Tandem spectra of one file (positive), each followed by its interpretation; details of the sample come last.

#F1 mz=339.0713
> 68.9977;8 C3HO2+
> 71.0499;6 C4H7O+
> 81.0706;6 C6H9+
> 123.0446;7 C7H7O2+
> 139.0392;35 C7H7O3+
> 141.1274;7
> 163.0394;17 C9H7O3+
> 175.0392;9 C10H7O3+
> 177.0547;100 C10H9O3+
> 187.0393;16 C11H7O3+
> 189.0545;10 C11H9O3+
> 191.0343;11 C10H7O4+
> 203.0343;60 C11H7O4+
> 205.0498;57 C11H9O4+
> 215.0338;26 C12H7O4+
> 217.0499;6 C12H9O4+
> 221.0447;12 C11H9O5+
> 229.0499;7 C13H9O4+
> 231.0288;16 C12H7O5+
> 233.0446;65 C12H9O5+
> 239.0341;28
> 242.0214;21
> 247.0602;6 C13H11O5+ (C2H4O4 lost)
> 251.0554;38 C12H11O6+ (C3H4O3 lost)
> 257.0444;17 C14H9O5+ (CH6O4 lost)
> 266.0451;15
> 267.0289;27
> 268.0600;7
> 277.0349;12 C13H9O7+ (C2H6O2 lost)
> 285.0399;10 C15H9O6+ (3 H2O lost)
> 294.0392;14
> 295.0451;28 C13H11O8+ (C2H4O lost)
> 303.0501;23 C15H11O7+ (2 H2O lost)
> 307.0950;12
> 321.0609;41 C15H13O8+ (H2O lost)
> 339.0716;58 C15H15O9+ precursor
Annotation?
Ion C15H15O9+, likely [M+H]+ of C15H14O9; structure open. (p = 0.78). Energy setting: 27.5.

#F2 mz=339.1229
> 191.0860;5 C15H11+
> 195.0807;6 C14H11O+
> 205.0653;4 C15H9O+
> 207.0806;14 C15H11O+
> 219.0805;5 C16H11O+
> 220.0886;5
> 223.0756;8 C15H11O2+
> 235.0755;25 C16H11O2+
> 237.0911;6 C16H13O2+
> 238.0629;4
> 238.0991;9 C16H14O2+•
> 247.0755;5 C17H11O2+ (C3H8O3 lost)
> 248.0834;4
> 249.0910;4 C17H13O2+ (C3H6O3 lost)
> 250.0627;8 C16H10O3+•
> 250.0984;4
> 251.0707;10 C16H11O3+ (C4H8O2 lost)
> 263.0705;11 C17H11O3+ (C3H8O2 lost)
> 264.0782;6
> 265.0859;12 C17H13O3+ (C3H6O2 lost)
> 266.0939;25 C17H14O3+•
> 277.0862;8 C18H13O3+ (C2H6O2 lost)
> 278.0941;10 C18H14O3+•
> 279.0657;4 C17H11O4+ (C3H8O lost)
> 281.0811;8 C17H13O4+ (C3H6O lost)
> 281.1172;5 C18H17O3+ (C2H2O2 lost)
> 293.0810;23 C18H13O4+ (C2H6O lost)
> 294.0885;20 C18H14O4+•
> 295.0969;8 C18H15O4+ (C2H4O lost)
> 307.0962;4
> 308.1044;73 C19H16O4+•
> 309.0759;6 C18H13O5+ (C2H6 lost)
> 309.1119;19
> 323.0915;4 C19H15O5+ (CH4 lost)
> 324.0994;4
> 339.1228;100 C20H19O5+ precursor
What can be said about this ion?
The ion is C20H19O5+. (p = 0.99). Energy setting: 27.5.

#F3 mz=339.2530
> 55.0551;46 C4H7+
> 67.0551;8 C5H7+
> 69.0707;19 C5H9+
> 81.0706;24 C6H9+
> 93.0705;9 C7H9+
> 95.0861;30 C7H11+
> 97.1017;100 C7H13+
> 105.0702;7 C8H9+
> 107.0496;9 C7H7O+
> 107.0860;9 C8H11+
> 109.1017;11 C8H13+
> 117.0338;5 C8H5O+
> 119.0859;6 C9H11+
> 121.1017;6 C9H13+
> 123.1173;7 C9H15+
> 125.0964;17 C8H13O+
> 135.1168;5 C10H15+
> 137.0601;6 C8H9O2+
> 143.1068;46 C8H15O2+
> 145.0286;14
> 177.0549;26
> 189.1122;9 C9H17O4+
> 197.0833;8
> 215.0938;7
> 219.0812;7
> 235.0762;7
> 247.0760;6
> 263.0703;6
> 279.1013;5
> 280.0735;7
> 293.0823;8
> 303.2322;6 C20H31O2+ (2 H2O lost)
> 307.0967;9
> 311.1275;5
> 321.2426;25 C20H33O3+ (H2O lost)
> 339.2540;5 C20H35O4+ precursor
Identity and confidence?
The ion is C20H35O4+. (p = 0.99). Energy setting: 27.5.

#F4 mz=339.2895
> 53.0394;2 C4H5+
> 55.0551;35 C4H7+
> 57.0344;17 C3H5O+
> 57.0708;16 C4H9+
> 67.0551;27 C5H7+
> 69.0707;48 C5H9+
> 71.0499;2 C4H7O+
> 71.0864;8 C5H11+
> 79.0550;13 C6H7+
> 81.0706;32 C6H9+
> 83.0862;29 C6H11+
> 85.0653;3 C5H9O+
> 85.1018;4 C6H13+
> 91.0546;5 C7H7+
> 93.0705;17 C7H9+
> 95.0861;32 C7H11+
> 97.0652;5 C6H9O+
> 97.1017;19 C7H13+
> 105.0704;4 C8H9+
> 107.0860;11 C8H11+
> 109.1016;14 C8H13+
> 111.0808;4 C7H11O+
> 111.1173;5 C8H15+
> 119.0855;4 C9H11+
> 121.1014;16 C9H13+
> 123.1171;4 C9H15+
> 125.0965;3 C8H13O+
> 133.1010;2 C10H13+
> 135.1170;13 C10H15+
> 145.1013;3 C11H13+
> 149.1326;6 C11H17+
> 159.1170;4 C12H15+
> 163.1481;3 C12H19+
> 247.2419;3 C18H31+ (C3H8O3 lost)
> 265.2531;4 C18H33O+ (C3H6O2 lost)
> 339.2898;100 C21H39O3+ precursor
What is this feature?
Ion C21H39O3+, likely [M+H-H2O]+ of C21H40O4; structure open. Likely class: Glycerolipids. (p = 0.97). Energy setting: 27.5.

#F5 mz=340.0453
> 68.9981;3
> 154.0654;4
> 168.0445;2
> 178.0861;2
> 179.0343;2
> 188.0342;5 C10H6NO3+
> 194.0604;3
> 196.0391;4
> 197.0467;2
> 198.0555;5
> 210.0551;12 C13H8NO2+
> 212.0713;2
> 214.0500;15
> 222.0554;8 C14H8NO2+
> 224.0331;10
> 226.0504;12 C13H8NO3+
> 238.0498;11 C14H8NO3+
> 240.0651;6
> 242.0451;37 C13H8NO4+ (C4H2O3 lost)
> 250.0500;15 C15H8NO3+ (C2H2O4 lost)
> 251.0575;6
> 252.0293;17
> 253.0359;5
> 254.0451;23 C14H8NO4+ (C3H2O3 lost)
> 257.0322;5
> 266.0450;100 C15H8NO4+ (C2H2O3 lost)
> 267.0499;4
> 268.0605;39 C15H10NO4+ (C2O3 lost)
> 278.0447;13
> 279.0529;18 C16H9NO4+•
> 294.0398;82
> 295.0439;2
> 296.0556;26 C16H10NO5+ (CO2 lost)
> 308.0996;2
> 322.0348;38
> 340.0453;45 C17H10NO7+ precursor
Which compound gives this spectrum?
Ion C17H10NO7+, likely [M+H]+ of C17H9NO7; structure open. (p = 0.91). Energy setting: 27.5.

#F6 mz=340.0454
> 68.9979;3 C3HO2+
> 142.0649;1
> 170.0609;2
> 186.0551;1
> 198.0553;25
> 199.0626;2
> 200.0344;12 C11H6NO3+
> 210.0549;5 C13H8NO2+
> 212.0354;1
> 212.0705;1
> 214.0507;4
> 222.0543;2
> 224.0350;2
> 224.0696;1
> 226.0503;14 C13H8NO3+
> 227.0564;1
> 228.0293;14
> 229.0368;1
> 238.0501;4 C14H8NO3+
> 240.0654;3 C14H10NO3+ (C3O4 lost)
> 242.0452;9 C13H8NO4+ (C4H2O3 lost)
> 244.0612;1
> 250.0502;3 C15H8NO3+ (C2H2O4 lost)
> 252.0299;1
> 254.0464;4 C14H8NO4+ (C3H2O3 lost)
> 256.0612;1
> 266.0451;18 C15H8NO4+ (C2H2O3 lost)
> 268.0607;9 C15H10NO4+ (C2O3 lost)
> 270.0405;2 C14H8NO5+ (C3H2O2 lost)
> 278.0491;1
> 279.0529;2
> 294.0403;9
> 296.0562;2 C16H10NO5+ (CO2 lost)
> 312.0506;41 C16H10NO6+ (CO lost)
> 322.0346;1
> 340.0455;100 C17H10NO7+ precursor
Which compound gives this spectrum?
Ion C17H10NO7+, likely [M+H]+ of C17H9NO7; structure open. (p = 0.88). Energy setting: 27.5.

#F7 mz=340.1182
> 72.0452;3
> 177.0698;10 C14H9+
> 179.0862;2
> 191.0856;2
> 194.0732;6
> 205.0650;35 C15H9O+
> 206.0715;3
> 207.0811;4 C15H11O+
> 219.0800;2
> 222.0682;16 C15H10O2+•
> 222.0919;3
> 223.0750;3
> 233.0598;28 C16H9O2+
> 234.0664;2
> 235.0755;11 C16H11O2+
> 237.0911;41 C16H13O2+
> 250.0622;5
> 250.0871;3
> 251.0695;3
> 252.0776;3
> 253.0863;4 C16H13O3+ (C3H5NO2 lost)
> 263.0704;11 C17H11O3+ (C2H7NO2 lost)
> 264.0782;6
> 265.0861;86 C17H13O3+ (C2H5NO2 lost)
> 266.0895;2
> 279.0659;3
> 280.0735;12 C17H12O4+•
> 282.1125;6 C17H16NO3+ (C2H2O2 lost)
> 292.0969;6 C18H14NO3+ (CH4O2 lost)
> 293.0805;9
> 295.0966;100 C18H15O4+ (CH3NO lost)
> 296.1000;3
> 309.0762;4 C18H13O5+ (CH5N lost)
> 310.1071;5
> 323.0916;3
> 340.1207;9 C19H18NO5+ precursor
Annotation?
The ion is C19H18NO5+. Likely class: Aporphines. (p = 1.00). Energy setting: 27.5.

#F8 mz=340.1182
> 165.0699;3
> 177.0700;6 C14H9+
> 179.0862;3
> 189.0703;2
> 194.0730;2
> 205.0650;30 C15H9O+
> 207.0810;4
> 222.0676;3
> 233.0598;19 C16H9O2+
> 235.0755;41 C16H11O2+
> 251.0707;4
> 263.0705;69 C17H11O3+ (C2H7NO2 lost)
> 264.0745;2
> 265.0862;2
> 279.0656;20 C17H11O4+ (C2H7NO lost)
> 280.0732;74 C17H12O4+•
> 281.0770;3
> 293.0809;100 C18H13O4+ (CH5NO lost)
> 294.0843;3
> 309.0753;2
> 309.1113;2
> 322.1075;2
> 323.0894;4
> 340.1187;15 C19H18NO5+ precursor
Which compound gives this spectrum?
The ion is C19H18NO5+. (p = 0.99). Energy setting: 27.5.

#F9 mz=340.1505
> 53.0395;2
> 57.0344;5 C3H5O+
> 61.0292;2
> 62.0245;4 CH4NO2+
> 69.0343;11 C4H5O+
> 71.0498;4 C4H7O+
> 73.0291;2
> 81.0343;3 C5H5O+
> 97.0289;1
> 98.9759;2
> 99.0447;7 C5H7O2+
> 117.0551;3 C5H9O3+
> 133.0762;11 C8H9N2+
> 135.0917;3 C8H11N2+
> 139.0391;1
> 145.0761;19 C9H9N2+
> 146.0839;2
> 147.0919;4 C9H11N2+
> 159.0919;4 C10H11N2+
> 163.0868;51 C9H11N2O+
> 175.0869;1
> 178.0502;12 C9H8NO3+
> 178.0859;5 C10H12NO2+
> 205.0981;3 C11H13N2O2+
> 215.1175;1
> 233.1288;1
> 261.1236;4 C14H17N2O3+ (CH5NO3 lost)
> 279.1341;2 C14H19N2O4+ (CH3NO2 lost)
> 297.1439;3
> 322.1400;48 C15H20N3O5+ (H2O lost)
> 340.1506;100 C15H22N3O6+ precursor
Which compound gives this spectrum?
Ion C15H22N3O6+, likely [M+H]+ of C15H21N3O6; structure open. (p = 0.84). Energy setting: 27.5.

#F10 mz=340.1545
> 107.0496;47 C7H7O+
> 115.0546;6 C9H7+
> 121.0651;4 C8H9O+
> 137.0597;5 C8H9O2+
> 143.0494;6 C10H7O+
> 145.0649;5 C10H9O+
> 163.0633;5 C9H9NO2+•
> 168.0803;3 C12H10N+
> 169.0888;10 C12H11N+•
> 172.0762;4 C11H10NO+
> 177.0799;4
> 178.0866;16 C10H12NO2+
> 186.0915;3 C12H12NO+
> 197.0837;43 C13H11NO+•
> 200.0714;4 C12H10NO2+
> 204.1028;3 C12H14NO2+
> 205.0653;5 C15H9O+
> 209.0965;3 C15H13O+
> 214.0864;8 C13H12NO2+
> 215.0943;46 C13H13NO2+•
> 216.1022;4 C13H14NO2+
> 232.0971;5 C13H14NO3+
> 233.0599;3
> 233.1053;10 C13H15NO3+•
> 235.0754;6 C16H11O2+
> 237.0914;4 C16H13O2+
> 263.0705;9 C17H11O3+ (C3H11NO lost)
> 269.1171;5 C17H17O3+ (C3H5NO lost)
> 279.0655;3
> 280.0730;8 C17H12O4+•
> 293.0811;12
> 296.1282;4 C18H18NO3+ (C2H4O lost)
> 309.0758;3
> 309.1125;3 C19H17O4+ (CH5N lost)
> 323.0905;3
> 340.1548;100 C20H22NO4+ precursor
Annotation?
The ion is C20H22NO4+. (p = 0.94). Energy setting: 27.5.

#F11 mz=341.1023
> 165.0699;3 C13H9+
> 177.0701;3 C14H9+
> 181.0647;3 C13H9O+
> 195.0808;8 C14H11O+
> 197.0599;4 C13H9O2+
> 205.0649;8 C15H9O+
> 221.0597;6 C15H9O2+
> 223.0756;7 C15H11O2+
> 225.0552;4 C14H9O3+
> 233.0604;4 C16H9O2+
> 237.0548;8 C15H9O3+
> 238.0625;4 C15H10O3+•
> 239.0703;6 C15H11O3+
> 249.0548;4 C16H9O3+ (C3H8O3 lost)
> 250.0635;4 C16H10O3+•
> 251.0707;20 C16H11O3+ (C3H6O3 lost)
> 253.0498;5 C15H9O4+ (C4H8O2 lost)
> 263.0701;3 C17H11O3+ (C2H6O3 lost)
> 265.0493;5 C16H9O4+ (C3H8O2 lost)
> 266.0576;10 C16H10O4+•
> 267.0661;7 C16H11O4+ (C3H6O2 lost)
> 268.0734;5 C16H12O4+•
> 279.0651;9 C17H11O4+ (C2H6O2 lost)
> 280.0732;5 C17H12O4+•
> 281.0811;7 C17H13O4+ (C2H4O2 lost)
> 293.0447;3 C17H9O5+ (C2H8O lost)
> 293.0808;4 C18H13O4+ (CH4O2 lost)
> 294.0526;13 C17H10O5+•
> 295.0605;19 C17H11O5+ (C2H6O lost)
> 296.0680;13 C17H12O5+•
> 309.0765;8 C18H13O5+ (CH4O lost)
> 310.0838;17 C18H14O5+•
> 311.0548;4 C17H11O6+ (C2H6 lost)
> 311.0913;9 C18H15O5+ (CH2O lost)
> 326.0790;3 C18H14O6+•
> 341.1021;100 C19H17O6+ precursor
Best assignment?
The ion is C19H17O6+. (p = 1.00). Energy setting: 27.5.

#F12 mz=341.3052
> 55.0551;45 C4H7+
> 57.0708;49 C4H9+
> 67.0551;23 C5H7+
> 69.0707;100 C5H9+
> 71.0863;37 C5H11+
> 79.0550;11 C6H7+
> 81.0706;54 C6H9+
> 83.0862;67 C6H11+
> 85.0655;7 C5H9O+
> 85.1019;20 C6H13+
> 91.0549;11 C7H7+
> 93.0705;20 C7H9+
> 95.0862;51 C7H11+
> 97.0652;11 C6H9O+
> 97.1018;54 C7H13+
> 105.0705;17 C8H9+
> 107.0858;18 C8H11+
> 109.1017;30 C8H13+
> 111.0810;8 C7H11O+
> 111.1172;23 C8H15+
> 115.0757;7 C6H11O2+
> 119.0861;19 C9H11+
> 121.1017;19 C9H13+
> 123.1169;18 C9H15+
> 125.0962;8 C8H13O+
> 125.1329;15 C9H17+
> 133.1015;16 C10H13+
> 135.1164;14 C10H15+
> 147.1170;16 C11H15+
> 149.1324;10 C11H17+
> 151.1119;7 C10H15O+
> 161.1323;18 C12H17+
> 165.1278;11 C11H17O+
> 179.1433;14 C12H19O+
> 287.2727;8
> 305.2841;9 C21H37O+ (2 H2O lost)
What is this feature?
The ion is C21H41O3+. (p = 1.00). Energy setting: 27.5.

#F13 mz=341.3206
> 55.0552;18 C4H7+
> 57.0709;14 C4H9+
> 67.0551;24 C5H7+
> 69.0707;44 C5H9+
> 71.0862;7 C5H11+
> 79.0550;16 C6H7+
> 81.0706;100 C6H9+
> 83.0863;17 C6H11+
> 91.0547;11 C7H7+
> 93.0705;32 C7H9+
> 95.0861;76 C7H11+
> 97.1015;9 C7H13+
> 105.0704;31 C8H9+
> 107.0861;38 C8H11+
> 109.1017;38 C8H13+
> 119.0859;28 C9H11+
> 121.1015;32 C9H13+
> 123.1172;23 C9H15+
> 131.0854;6 C10H11+
> 133.1015;17 C10H13+
> 135.1171;17 C10H15+
> 137.1328;13 C10H17+
> 145.1014;9 C11H13+
> 147.1168;16 C11H15+
> 149.1329;23 C11H17+
> 159.1170;11 C12H15+
> 161.1328;20 C12H17+
> 163.1483;13 C12H19+
> 173.1327;7 C13H17+
> 175.1486;8 C13H19+
> 177.1643;8 C13H21+
> 189.1641;15 C14H21+
> 203.1795;12 C15H23+
> 217.1947;17 C16H25+
> 231.2114;8 C17H27+
> 341.3214;59 C25H41+ precursor
Annotation?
The ion is C25H41+. (p = 1.00). Energy setting: 27.5.

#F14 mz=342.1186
> 85.0290;2
> 91.0548;6 C7H7+
> 119.0497;4 C8H7O+
> 137.0599;27 C8H9O2+
> 162.0550;3
> 180.0657;100 C9H10NO3+
> 324.1441;5
> 342.1166;2 C15H20NO8+ precursor
What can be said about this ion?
Formula only (level 4): ion C15H20NO8+; adduct uncertain. Energy setting: 27.5.

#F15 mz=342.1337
> 165.0702;3
> 177.0700;6
> 179.0857;2
> 183.1171;4
> 194.0727;4
> 205.0650;23
> 207.0809;3
> 222.0675;11 C15H10O2+•
> 223.0751;2 C15H11O2+
> 229.1227;3
> 233.0599;18 C16H9O2+
> 235.0757;9
> 237.0912;32 C16H13O2+
> 238.0628;2
> 239.0705;10
> 247.1338;3
> 250.0612;4
> 251.0704;3
> 252.0790;3
> 253.0863;4 C16H13O3+ (C3H7NO2 lost)
> 263.0703;10
> 264.0779;6
> 265.0861;69 C17H13O3+ (C2H7NO2 lost)
> 266.0569;3
> 267.0653;19 C16H11O4+ (C3H9NO lost)
> 280.0741;4
> 280.1091;24 C18H16O3+•
> 281.0810;28 C17H13O4+ (C2H7NO lost)
> 282.0888;53 C17H14O4+•
> 295.0965;100 C18H15O4+ (CH5NO lost)
> 296.1037;18
> 311.0920;4 C18H15O5+ (CH5N lost)
> 311.1272;28
> 324.1232;2 C19H18NO4+ (H2O lost)
> 325.1049;6
> 342.1331;14 C19H20NO5+ precursor
Best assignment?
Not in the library, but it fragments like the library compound (COc1cc2c(cc1OC)-c1c3c(cc4c1C(OC2)N(C)CC4)OCO3) offset by -14.0157 = -CH2. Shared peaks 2, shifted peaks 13. That gives C19H19NO5 ([M+H]+). The link is tentative. Energy setting: 27.5.

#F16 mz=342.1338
> 60.0453;4
> 177.0706;10 C14H9+
> 194.0733;4
> 205.0651;36 C15H9O+
> 207.0813;5 C15H11O+
> 221.0603;4
> 222.0675;9
> 225.0916;4 C15H13O2+
> 233.0599;23 C16H9O2+
> 235.0757;42 C16H11O2+
> 236.0840;4
> 237.0913;45 C16H13O2+
> 238.0625;4
> 239.0704;15 C15H11O3+
> 249.0546;4
> 251.0715;7 C16H11O3+ (C3H9NO2 lost)
> 252.0788;6
> 253.0870;11 C16H13O3+ (C3H7NO2 lost)
> 263.0709;47 C17H11O3+ (C2H9NO2 lost)
> 264.0783;14 C17H12O3+•
> 265.0862;94 C17H13O3+ (C2H7NO2 lost)
> 266.0582;5
> 267.0654;30 C16H11O4+ (C3H9NO lost)
> 279.1021;7 C18H15O3+ (CH5NO2 lost)
> 280.0749;10
> 280.1095;80 C18H16O3+•
> 281.0812;57 C17H13O4+ (C2H7NO lost)
> 282.0890;61 C17H14O4+•
> 295.0646;4
> 295.0968;100 C18H15O4+ (CH5NO lost)
> 296.1046;46 C18H16O4+•
> 311.0938;7
> 311.1280;83
> 324.1239;5 C19H18NO4+ (H2O lost)
> 325.1074;14 C19H17O5+ (NH3 lost)
> 342.1336;26 C19H20NO5+ precursor
What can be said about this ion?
The ion is C19H20NO5+. (p = 1.00). Energy setting: 27.5.

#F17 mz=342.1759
> 55.0550;3
> 57.0344;5 C3H5O+
> 69.0344;6 C4H5O+
> 69.0705;2
> 71.0500;3
> 71.0864;5 C5H11+
> 79.0550;4
> 81.0706;14 C6H9+
> 85.0292;13 C4H5O2+
> 85.0654;2
> 86.0971;14
> 88.0403;2
> 91.0549;5 C7H7+
> 95.0499;3
> 97.0291;6 C5H5O2+
> 99.0447;2
> 99.0810;23 C6H11O+
> 109.0654;21 C7H9O+
> 111.0444;3
> 117.0914;100 C6H13O2+
> 119.0497;3
> 120.0809;4
> 123.0445;3
> 127.0394;3
> 127.0757;47 C7H11O2+
> 128.1076;9
> 151.0757;15 C9H11O2+
> 163.0968;26 C7H15O4+
> 180.0660;4
> 180.1028;3
> 181.0506;3
> 207.0793;7
> 208.0806;7
> 235.0749;4
> 293.0815;6
> 324.1239;8
What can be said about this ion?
Ion C13H28NO9+, likely [M+NH4]+ of C13H24O9; structure open. Likely class: Fatty Acyls. (p = 0.93). Energy setting: 27.5.

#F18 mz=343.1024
> 55.0188;3
> 65.0393;3
> 69.0342;4
> 70.0659;3
> 81.0342;4
> 85.0291;6 C4H5O2+
> 95.0498;2
> 97.0291;6 C5H5O2+
> 109.0289;7 C6H5O2+
> 111.0444;4
> 121.0287;100 C7H5O2+
> 123.0445;2
> 127.0392;20 C6H7O3+
> 139.0389;9 C7H7O3+
> 151.0386;2
> 169.0499;5 C8H9O4+
> 181.0507;4 C9H9O4+
> 187.0603;3
Best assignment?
Ion C15H19O9+, likely [M+H]+ of C15H18O9; structure open. (p = 0.77). Energy setting: 27.5.

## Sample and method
Species named by the depositors: Laurus nobilis
MS platform: Q Exactive
Title: Reference metabolome of Laurus nobilis, several tissues, redundant spectra removed
